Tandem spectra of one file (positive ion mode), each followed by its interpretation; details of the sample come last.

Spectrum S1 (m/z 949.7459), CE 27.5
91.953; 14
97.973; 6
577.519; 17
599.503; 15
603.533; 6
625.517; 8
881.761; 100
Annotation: Not annotated. Retention 1263 s.

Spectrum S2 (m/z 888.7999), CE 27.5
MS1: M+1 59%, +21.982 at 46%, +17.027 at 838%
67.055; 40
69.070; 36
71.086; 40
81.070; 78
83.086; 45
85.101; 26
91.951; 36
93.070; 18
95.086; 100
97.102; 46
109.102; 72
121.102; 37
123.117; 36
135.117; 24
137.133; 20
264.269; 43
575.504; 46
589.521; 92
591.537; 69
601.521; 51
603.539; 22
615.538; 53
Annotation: Ion formula C56H106NO6+; adduct and structure open. Class: Glycerolipids. (p = 1.00). Retention 1268 s.
Fragment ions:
  67.055: C5H7+
  69.070: C5H9+
  71.086: C5H11+
  81.070: C6H9+
  83.086: C6H11+
  85.101: C6H13+
  93.070: C7H9+
  95.086: C7H11+
  97.102: C7H13+
  109.102: C8H13+
  121.102: C9H13+
  123.117: C9H15+
  135.117: C10H15+
  137.133: C10H17+
  264.269: C18H34N+
  575.504: C37H67O4+
  589.521: C38H69O4+
  591.537: C38H71O4+
  601.521: C39H69O4+
  603.539: C39H71O4+
  615.538: C40H71O4+

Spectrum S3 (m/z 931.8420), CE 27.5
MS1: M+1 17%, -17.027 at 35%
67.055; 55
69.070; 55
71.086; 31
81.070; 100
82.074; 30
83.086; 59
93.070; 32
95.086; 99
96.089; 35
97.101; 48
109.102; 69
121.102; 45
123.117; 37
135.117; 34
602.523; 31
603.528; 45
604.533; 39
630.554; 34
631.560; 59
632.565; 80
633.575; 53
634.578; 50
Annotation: Ion formula C58H111N2O6+; adduct and structure open. Another ion of the same compound would help confirm this. (p = 0.98). Retention 1270 s.
Fragment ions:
  67.055: C5H7+
  69.070: C5H9+
  71.086: C5H11+
  81.070: C6H9+
  83.086: C6H11+
  93.070: C7H9+
  95.086: C7H11+
  97.101: C7H13+
  109.102: C8H13+
  121.102: C9H13+
  123.117: C9H15+
  135.117: C10H15+
  603.528: C38H69NO4+•
  604.533: C38H70NO4+
  631.560: C36H75N2O6+
  632.565: C40H74NO4+
  633.575: C36H77N2O6+
  634.578: C40H76NO4+

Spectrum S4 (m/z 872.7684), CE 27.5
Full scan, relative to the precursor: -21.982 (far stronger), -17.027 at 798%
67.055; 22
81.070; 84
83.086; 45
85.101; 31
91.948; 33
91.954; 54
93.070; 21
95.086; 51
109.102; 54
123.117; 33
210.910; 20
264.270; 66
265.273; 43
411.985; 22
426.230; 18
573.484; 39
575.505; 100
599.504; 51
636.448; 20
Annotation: Ion formula C55H102NO6+; adduct and structure open. Class: Glycerolipids. (p = 1.00). Retention 1274 s.
Fragment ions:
  67.055: C5H7+
  81.070: C6H9+
  83.086: C6H11+
  85.101: C6H13+
  93.070: C7H9+
  95.086: C7H11+
  109.102: C8H13+
  123.117: C9H15+
  264.270: C18H34N+
  575.505: C37H67O4+
  599.504: C39H67O4+

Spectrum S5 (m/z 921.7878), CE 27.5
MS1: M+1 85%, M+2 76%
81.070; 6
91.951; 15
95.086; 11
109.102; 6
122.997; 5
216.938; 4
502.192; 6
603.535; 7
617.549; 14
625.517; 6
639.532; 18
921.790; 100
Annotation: Ion C58H106NaO6+, likely [M+Na]+ of C58H106O6; structure open. Class: Glycerolipids. (p = 0.91). Retention 1274 s.
Fragment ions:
  81.070: C6H9+
  95.086: C7H11+
  109.102: C8H13+
  921.790: C58H106NaO6+ precursor

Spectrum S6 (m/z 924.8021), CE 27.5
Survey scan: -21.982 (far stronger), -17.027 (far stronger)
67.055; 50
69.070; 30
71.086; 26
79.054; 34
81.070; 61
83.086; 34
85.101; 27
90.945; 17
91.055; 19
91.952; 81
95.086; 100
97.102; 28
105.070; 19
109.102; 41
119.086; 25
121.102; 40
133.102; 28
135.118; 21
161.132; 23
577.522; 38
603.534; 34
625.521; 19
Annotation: Ion formula C57H107NNaO6+; adduct and structure open. Another ion of the same compound would help confirm this. (p = 0.91). Retention 1274 s.
Fragment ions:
  67.055: C5H7+
  69.070: C5H9+
  71.086: C5H11+
  79.054: C6H7+
  81.070: C6H9+
  83.086: C6H11+
  85.101: C6H13+
  91.055: C7H7+
  95.086: C7H11+
  97.102: C7H13+
  105.070: C8H9+
  109.102: C8H13+
  119.086: C9H11+
  121.102: C9H13+
  133.102: C10H13+
  135.118: C10H15+
  161.132: C12H17+
  625.521: C39H70NaO4+

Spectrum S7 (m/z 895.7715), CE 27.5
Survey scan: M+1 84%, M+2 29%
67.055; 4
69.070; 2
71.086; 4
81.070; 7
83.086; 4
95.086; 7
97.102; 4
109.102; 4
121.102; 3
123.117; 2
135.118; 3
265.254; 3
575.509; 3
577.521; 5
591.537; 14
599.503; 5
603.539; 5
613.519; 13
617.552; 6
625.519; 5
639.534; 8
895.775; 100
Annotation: Ion C56H104NaO6+, likely [M+Na]+ of C56H104O6; structure open. (p = 0.90). Retention 1276 s.
Fragment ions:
  67.055: C5H7+
  69.070: C5H9+
  71.086: C5H11+
  81.070: C6H9+
  83.086: C6H11+
  95.086: C7H11+
  97.102: C7H13+
  109.102: C8H13+
  121.102: C9H13+
  123.117: C9H15+
  135.118: C10H15+
  265.254: C18H33O+
  575.509: C37H67O4+
  625.519: C39H70NaO4+
  639.534: C40H72NaO4+
  895.775: C56H104NaO6+ precursor

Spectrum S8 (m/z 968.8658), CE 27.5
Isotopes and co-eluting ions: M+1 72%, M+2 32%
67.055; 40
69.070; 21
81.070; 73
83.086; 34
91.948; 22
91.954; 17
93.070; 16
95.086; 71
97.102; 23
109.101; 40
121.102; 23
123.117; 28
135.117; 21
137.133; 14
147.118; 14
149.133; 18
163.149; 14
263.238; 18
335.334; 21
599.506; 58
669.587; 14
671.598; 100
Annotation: triacylglycerol; TG 59:5; C62H110O6; [M+NH4]+. Retention 1279 s.
Fragment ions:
  67.055: C5H7+
  69.070: C5H9+
  81.070: C6H9+
  83.086: C6H11+
  93.070: C7H9+
  95.086: C7H11+
  97.102: C7H13+
  109.101: C8H13+
  121.102: C9H13+
  123.117: C9H15+
  135.117: C10H15+
  137.133: C10H17+
  147.118: C11H15+
  149.133: C11H17+
  163.149: C12H19+
  263.238: C18H31O+
  335.334: C23H43O+
  599.506: C39H67O4+
  669.587: C44H77O4+
  671.598: C44H79O4+

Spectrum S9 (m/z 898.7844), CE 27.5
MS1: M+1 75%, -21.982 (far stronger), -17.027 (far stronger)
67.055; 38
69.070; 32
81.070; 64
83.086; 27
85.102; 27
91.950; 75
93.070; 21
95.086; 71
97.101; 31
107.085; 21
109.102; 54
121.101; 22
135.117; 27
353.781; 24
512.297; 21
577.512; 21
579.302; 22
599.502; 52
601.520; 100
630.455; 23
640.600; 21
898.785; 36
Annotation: Ion formula C57H104NO6+; adduct and structure open. Class: Glycerolipids. (p = 0.99). Retention 1280 s.
Fragment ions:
  67.055: C5H7+
  69.070: C5H9+
  81.070: C6H9+
  83.086: C6H11+
  85.102: C6H13+
  93.070: C7H9+
  95.086: C7H11+
  97.101: C7H13+
  107.085: C8H11+
  109.102: C8H13+
  121.101: C9H13+
  135.117: C10H15+
  577.512: C36H67NO4+•
  599.502: C39H67O4+
  601.520: C39H69O4+
  898.785: C57H104NO6+ precursor

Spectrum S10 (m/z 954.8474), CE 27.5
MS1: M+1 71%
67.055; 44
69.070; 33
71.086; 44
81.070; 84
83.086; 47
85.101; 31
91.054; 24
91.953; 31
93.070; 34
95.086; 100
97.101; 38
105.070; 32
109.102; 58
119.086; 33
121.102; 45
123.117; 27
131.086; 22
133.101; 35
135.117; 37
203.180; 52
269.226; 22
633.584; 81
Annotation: Ion C61H112NO6+, likely [M+NH4]+ of C61H108O6; structure open. Class: Glycerolipids. (p = 0.95). Retention 1281 s.
Fragment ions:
  67.055: C5H7+
  69.070: C5H9+
  71.086: C5H11+
  81.070: C6H9+
  83.086: C6H11+
  85.101: C6H13+
  91.054: C7H7+
  93.070: C7H9+
  95.086: C7H11+
  97.101: C7H13+
  105.070: C8H9+
  109.102: C8H13+
  119.086: C9H11+
  121.102: C9H13+
  123.117: C9H15+
  131.086: C10H11+
  133.101: C10H13+
  135.117: C10H15+
  203.180: C15H23+
  269.226: C20H29+
  633.584: C41H77O4+

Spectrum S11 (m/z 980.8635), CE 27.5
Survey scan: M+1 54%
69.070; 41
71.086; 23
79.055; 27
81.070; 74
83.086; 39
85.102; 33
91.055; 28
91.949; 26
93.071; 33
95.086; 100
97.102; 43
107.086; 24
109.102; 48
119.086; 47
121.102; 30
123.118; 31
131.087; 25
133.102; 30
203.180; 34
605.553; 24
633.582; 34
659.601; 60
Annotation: triacylglycerol; TG 60:6; C63H110O6; [M+NH4]+. Retention 1284 s.
Fragment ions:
  69.070: C5H9+
  71.086: C5H11+
  79.055: C6H7+
  81.070: C6H9+
  83.086: C6H11+
  85.102: C6H13+
  91.055: C7H7+
  93.071: C7H9+
  95.086: C7H11+
  97.102: C7H13+
  107.086: C8H11+
  109.102: C8H13+
  119.086: C9H11+
  121.102: C9H13+
  123.118: C9H15+
  131.087: C10H11+
  133.102: C10H13+
  203.180: C15H23+
  605.553: C39H73O4+
  633.582: C41H77O4+
  659.601: C43H79O4+

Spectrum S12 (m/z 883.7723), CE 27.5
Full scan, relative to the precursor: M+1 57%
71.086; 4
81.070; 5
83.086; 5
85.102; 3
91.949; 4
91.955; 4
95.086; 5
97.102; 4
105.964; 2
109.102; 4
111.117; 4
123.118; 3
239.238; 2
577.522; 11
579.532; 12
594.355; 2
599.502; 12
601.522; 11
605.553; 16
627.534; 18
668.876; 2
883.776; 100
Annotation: Ion C55H104NaO6+, likely [M+Na]+ of C55H104O6; structure open. (p = 0.93). Retention 1287 s.
Fragment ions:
  71.086: C5H11+
  81.070: C6H9+
  83.086: C6H11+
  85.102: C6H13+
  95.086: C7H11+
  97.102: C7H13+
  109.102: C8H13+
  111.117: C8H15+
  123.118: C9H15+
  239.238: C16H31O+
  599.502: C37H68NaO4+
  627.534: C39H72NaO4+
  883.776: C55H104NaO6+ precursor

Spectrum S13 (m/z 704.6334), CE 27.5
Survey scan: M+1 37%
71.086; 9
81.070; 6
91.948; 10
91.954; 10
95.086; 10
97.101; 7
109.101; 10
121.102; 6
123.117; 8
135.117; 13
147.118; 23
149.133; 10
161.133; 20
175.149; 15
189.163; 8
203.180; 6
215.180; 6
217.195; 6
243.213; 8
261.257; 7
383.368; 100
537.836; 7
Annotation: Ion C48H82NO2+, likely [M+NH4]+ of C48H78O2; structure open. Class: Steroids and steroid derivatives. (p = 0.96). Retention 1289 s.
Ranked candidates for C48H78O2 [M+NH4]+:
  CCCCCC=CCC=CCC=CCCCCCCC(=O)OC1CCC2(C)C(=CCC3C2CCC2(C)C(C(C)C=CC(C)C(C)C)CCC32)C1, p=50%
  CCC=CCC=CCC=CCC=CCCCCCC(=O)OC1CCC2(C)C(=CCC3C2CCC2(C)C(C(C)CCC(CC)C(C)C)CCC32)C1, p=6%
  other, p=44%
Fragment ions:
  71.086: C5H11+
  81.070: C6H9+
  95.086: C7H11+
  97.101: C7H13+
  109.101: C8H13+
  121.102: C9H13+
  123.117: C9H15+
  135.117: C10H15+
  147.118: C11H15+
  149.133: C11H17+
  161.133: C12H17+
  175.149: C13H19+
  189.163: C14H21+
  203.180: C15H23+
  215.180: C16H23+
  217.195: C16H25+
  243.213: C18H27+
  261.257: C19H33+
  383.368: C28H47+

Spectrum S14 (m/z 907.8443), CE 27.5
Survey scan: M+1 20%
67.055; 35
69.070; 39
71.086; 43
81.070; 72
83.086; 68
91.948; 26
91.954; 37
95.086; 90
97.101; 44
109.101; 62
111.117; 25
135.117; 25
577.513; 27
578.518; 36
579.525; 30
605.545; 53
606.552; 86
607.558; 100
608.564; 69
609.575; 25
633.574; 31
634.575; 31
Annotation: Ion formula C56H111N2O6+; adduct and structure open. Another ion of the same compound would help confirm this. (p = 0.98). Retention 1290 s.
Fragment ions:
  67.055: C5H7+
  69.070: C5H9+
  71.086: C5H11+
  81.070: C6H9+
  83.086: C6H11+
  95.086: C7H11+
  97.101: C7H13+
  109.101: C8H13+
  111.117: C8H15+
  135.117: C10H15+
  577.513: C32H69N2O6+
  578.518: C36H68NO4+
  605.545: C34H73N2O6+
  606.552: C38H72NO4+
  608.564: C38H74NO4+
  633.574: C40H75NO4+•
  634.575: C40H76NO4+

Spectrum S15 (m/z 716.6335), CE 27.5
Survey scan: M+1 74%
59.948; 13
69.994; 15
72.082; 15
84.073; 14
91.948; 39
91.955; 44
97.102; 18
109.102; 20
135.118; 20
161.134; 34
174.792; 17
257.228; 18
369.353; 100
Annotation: Ion formula C49H82NO2+; adduct and structure open. Class: Steroids and steroid derivatives. (p = 0.91). Retention 1290 s.
Fragment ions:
  97.102: C7H13+
  109.102: C8H13+
  135.118: C10H15+
  161.134: C12H17+
  257.228: C19H29+
  369.353: C27H45+

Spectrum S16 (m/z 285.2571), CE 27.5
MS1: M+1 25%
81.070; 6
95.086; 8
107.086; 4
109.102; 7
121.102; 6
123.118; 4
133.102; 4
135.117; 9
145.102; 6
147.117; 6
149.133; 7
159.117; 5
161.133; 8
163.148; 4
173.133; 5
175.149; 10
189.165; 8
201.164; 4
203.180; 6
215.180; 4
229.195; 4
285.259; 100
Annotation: Ion formula C21H33+; adduct and structure open. Class: Steroids and steroid derivatives. (p = 1.00). Retention 1293 s.
Ranked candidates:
  pregnanediol, CC(O)C1CCC2C3CCC4CC(O)CCC4(C)C3CCC12C as [M+H-2H2O]+, p=45%
  5alpha-pregnene-3beta-ol, C=CC1CCC2C3CCC4CC(O)CCC4(C)C3CCC12C as [M+H-H2O]+, p=4%
  other, p=51%
Fragment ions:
  81.070: C6H9+
  95.086: C7H11+
  107.086: C8H11+
  109.102: C8H13+
  121.102: C9H13+
  123.118: C9H15+
  133.102: C10H13+
  135.117: C10H15+
  145.102: C11H13+
  147.117: C11H15+
  149.133: C11H17+
  159.117: C12H15+
  161.133: C12H17+
  163.148: C12H19+
  173.133: C13H17+
  175.149: C13H19+
  189.165: C14H21+
  201.164: C15H21+
  203.180: C15H23+
  215.180: C16H23+
  229.195: C17H25+
  285.259: C21H33+ precursor

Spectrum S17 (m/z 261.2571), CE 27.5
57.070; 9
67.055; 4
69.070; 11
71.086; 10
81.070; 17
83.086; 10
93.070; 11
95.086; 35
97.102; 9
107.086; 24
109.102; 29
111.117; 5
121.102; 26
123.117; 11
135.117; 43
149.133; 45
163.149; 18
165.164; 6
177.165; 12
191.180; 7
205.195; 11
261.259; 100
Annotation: Ion formula C19H33+; adduct and structure open. Class: Unsaturated hydrocarbons. (p = 1.00). Retention 1293 s.
Fragment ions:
  57.070: C4H9+
  67.055: C5H7+
  69.070: C5H9+
  71.086: C5H11+
  81.070: C6H9+
  83.086: C6H11+
  93.070: C7H9+
  95.086: C7H11+
  97.102: C7H13+
  107.086: C8H11+
  109.102: C8H13+
  111.117: C8H15+
  121.102: C9H13+
  123.117: C9H15+
  135.117: C10H15+
  149.133: C11H17+
  163.149: C12H19+
  165.164: C12H21+
  177.165: C13H21+
  191.180: C14H23+
  205.195: C15H25+
  261.259: C19H33+ precursor

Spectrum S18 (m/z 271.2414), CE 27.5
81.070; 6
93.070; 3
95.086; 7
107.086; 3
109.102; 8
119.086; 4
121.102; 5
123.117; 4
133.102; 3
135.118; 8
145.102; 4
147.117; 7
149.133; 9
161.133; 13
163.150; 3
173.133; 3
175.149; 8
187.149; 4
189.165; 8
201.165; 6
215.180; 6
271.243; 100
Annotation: Ion formula C20H31+; adduct and structure open. (p = 1.00). Retention 1293 s.
Fragment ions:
  81.070: C6H9+
  93.070: C7H9+
  95.086: C7H11+
  107.086: C8H11+
  109.102: C8H13+
  119.086: C9H11+
  121.102: C9H13+
  123.117: C9H15+
  133.102: C10H13+
  135.118: C10H15+
  145.102: C11H13+
  147.117: C11H15+
  149.133: C11H17+
  161.133: C12H17+
  163.150: C12H19+
  173.133: C13H17+
  175.149: C13H19+
  187.149: C14H19+
  189.165: C14H21+
  201.165: C15H21+
  215.180: C16H23+
  271.243: C20H31+ precursor

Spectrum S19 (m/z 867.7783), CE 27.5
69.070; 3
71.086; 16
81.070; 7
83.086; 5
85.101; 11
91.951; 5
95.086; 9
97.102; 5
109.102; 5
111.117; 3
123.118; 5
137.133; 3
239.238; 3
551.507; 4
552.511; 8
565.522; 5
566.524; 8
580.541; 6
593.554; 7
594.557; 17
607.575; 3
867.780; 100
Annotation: Ion formula probably C55H104NaO5+. Retention 1296 s.
Fragment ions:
  69.070: C5H9+
  71.086: C5H11+
  81.070: C6H9+
  83.086: C6H11+
  85.101: C6H13+
  95.086: C7H11+
  97.102: C7H13+
  109.102: C8H13+
  111.117: C8H15+
  123.118: C9H15+
  137.133: C10H17+
  239.238: C16H31O+
  551.507: C35H67O4+
  867.780: C55H104NaO5+ precursor

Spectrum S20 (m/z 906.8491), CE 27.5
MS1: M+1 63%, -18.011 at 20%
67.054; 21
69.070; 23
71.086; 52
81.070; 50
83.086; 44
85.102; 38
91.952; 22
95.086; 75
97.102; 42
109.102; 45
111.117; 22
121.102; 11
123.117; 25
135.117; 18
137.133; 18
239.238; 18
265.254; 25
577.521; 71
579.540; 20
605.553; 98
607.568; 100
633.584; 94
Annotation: Level 3: TG 54:1 | C57H108O6 | [M+NH4]+. Retention 1304 s.
Fragment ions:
  67.054: C5H7+
  69.070: C5H9+
  71.086: C5H11+
  81.070: C6H9+
  83.086: C6H11+
  85.102: C6H13+
  95.086: C7H11+
  97.102: C7H13+
  109.102: C8H13+
  111.117: C8H15+
  121.102: C9H13+
  123.117: C9H15+
  135.117: C10H15+
  137.133: C10H17+
  239.238: C16H31O+
  265.254: C18H33O+
  577.521: C37H69O4+
  579.540: C37H71O4+
  605.553: C39H73O4+
  607.568: C39H75O4+
  633.584: C41H77O4+

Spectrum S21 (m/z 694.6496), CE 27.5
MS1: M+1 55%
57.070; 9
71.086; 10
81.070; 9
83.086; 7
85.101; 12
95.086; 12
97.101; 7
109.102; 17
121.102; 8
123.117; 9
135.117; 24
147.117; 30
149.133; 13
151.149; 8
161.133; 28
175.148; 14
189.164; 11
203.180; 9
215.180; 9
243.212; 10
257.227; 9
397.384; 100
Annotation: Ion C47H84NO2+, likely [M+NH4]+ of C47H80O2; structure open. Class: Steroids and steroid derivatives. (p = 0.98). Retention 1306 s.
Ranked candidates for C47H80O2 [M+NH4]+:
  CCCCCCCCC=CCC=CCCCCC(=O)OC1CCC2(C)C(=CCC3C2CCC2(C)C(C(C)CCC(CC)C(C)C)CCC32)C1 (in silico), p=9%
  CCCCCCCCCC=CC=CCCCCCC(=O)OC1CCC2(C)C(=CCC3C2CCC2(C)C(C(C)CCC(C)C(C)C)CCC32)C1, p=4%
  other, p=87%
Fragment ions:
  57.070: C4H9+
  71.086: C5H11+
  81.070: C6H9+
  83.086: C6H11+
  85.101: C6H13+
  95.086: C7H11+
  97.101: C7H13+
  109.102: C8H13+
  121.102: C9H13+
  123.117: C9H15+
  135.117: C10H15+
  147.117: C11H15+
  149.133: C11H17+
  151.149: C11H19+
  161.133: C12H17+
  175.148: C13H19+
  189.164: C14H21+
  203.180: C15H23+
  215.180: C16H23+
  243.212: C18H27+
  257.227: C19H29+
  397.384: C29H49+

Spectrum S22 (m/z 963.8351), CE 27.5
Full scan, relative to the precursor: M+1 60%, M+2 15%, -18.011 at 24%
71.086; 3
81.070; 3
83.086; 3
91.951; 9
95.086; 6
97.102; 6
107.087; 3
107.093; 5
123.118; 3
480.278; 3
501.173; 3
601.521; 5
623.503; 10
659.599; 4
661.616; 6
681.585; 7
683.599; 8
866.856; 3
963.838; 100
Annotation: Ion C61H112NaO6+, likely [M+Na]+ of C61H112O6; structure open. Class: Glycerolipids. (p = 0.97). Retention 1307 s.
Fragment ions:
  71.086: C5H11+
  81.070: C6H9+
  83.086: C6H11+
  95.086: C7H11+
  97.102: C7H13+
  107.087: C8H11+
  123.118: C9H15+
  623.503: C39H68NaO4+
  963.838: C61H112NaO6+ precursor

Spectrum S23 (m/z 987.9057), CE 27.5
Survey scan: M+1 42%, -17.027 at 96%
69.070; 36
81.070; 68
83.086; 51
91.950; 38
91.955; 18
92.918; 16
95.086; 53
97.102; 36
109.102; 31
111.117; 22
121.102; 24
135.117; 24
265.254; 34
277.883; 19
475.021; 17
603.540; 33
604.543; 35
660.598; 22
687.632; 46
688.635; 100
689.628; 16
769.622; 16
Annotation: Ion formula C62H119N2O6+; adduct and structure open. Another ion of the same compound would help confirm this. (p = 0.96). Retention 1310 s.
Fragment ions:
  69.070: C5H9+
  81.070: C6H9+
  83.086: C6H11+
  95.086: C7H11+
  97.102: C7H13+
  109.102: C8H13+
  111.117: C8H15+
  121.102: C9H13+
  135.117: C10H15+
  265.254: C18H33O+
  603.540: C39H71O4+
  660.598: C42H78NO4+
  687.632: C45H83O4+

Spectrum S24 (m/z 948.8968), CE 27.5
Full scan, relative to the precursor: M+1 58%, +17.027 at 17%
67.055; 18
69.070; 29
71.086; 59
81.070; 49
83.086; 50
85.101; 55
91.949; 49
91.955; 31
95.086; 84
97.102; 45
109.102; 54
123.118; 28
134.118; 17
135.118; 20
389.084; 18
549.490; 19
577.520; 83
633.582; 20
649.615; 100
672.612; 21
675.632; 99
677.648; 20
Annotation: Ion formula C60H118NO6+; adduct and structure open. Class: Glycerolipids. (p = 0.97). Retention 1332 s.
Fragment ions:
  67.055: C5H7+
  69.070: C5H9+
  71.086: C5H11+
  81.070: C6H9+
  83.086: C6H11+
  85.101: C6H13+
  95.086: C7H11+
  97.102: C7H13+
  109.102: C8H13+
  123.118: C9H15+
  135.118: C10H15+
  549.490: C35H65O4+
  577.520: C37H69O4+
  633.582: C41H77O4+
  649.615: C42H81O4+
  672.612: C40H82NO6+
  675.632: C44H83O4+
  677.648: C44H85O4+

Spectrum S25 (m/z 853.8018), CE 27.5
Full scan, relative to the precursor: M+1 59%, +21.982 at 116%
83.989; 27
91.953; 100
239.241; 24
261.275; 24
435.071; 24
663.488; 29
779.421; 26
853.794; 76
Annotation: Unknown. Retention 1336 s.

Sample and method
Organism: Mus musculus
MS platform: Thermo Q Exactive Orbitrap
Study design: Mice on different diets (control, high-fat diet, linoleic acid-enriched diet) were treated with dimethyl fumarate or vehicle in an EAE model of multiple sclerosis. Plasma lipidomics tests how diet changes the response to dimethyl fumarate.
Treatment: dimethyl fumarate
Material: blood plasma
Medium: control diet
Sample: diet: ctrl; sample source: Plasma
Dataset: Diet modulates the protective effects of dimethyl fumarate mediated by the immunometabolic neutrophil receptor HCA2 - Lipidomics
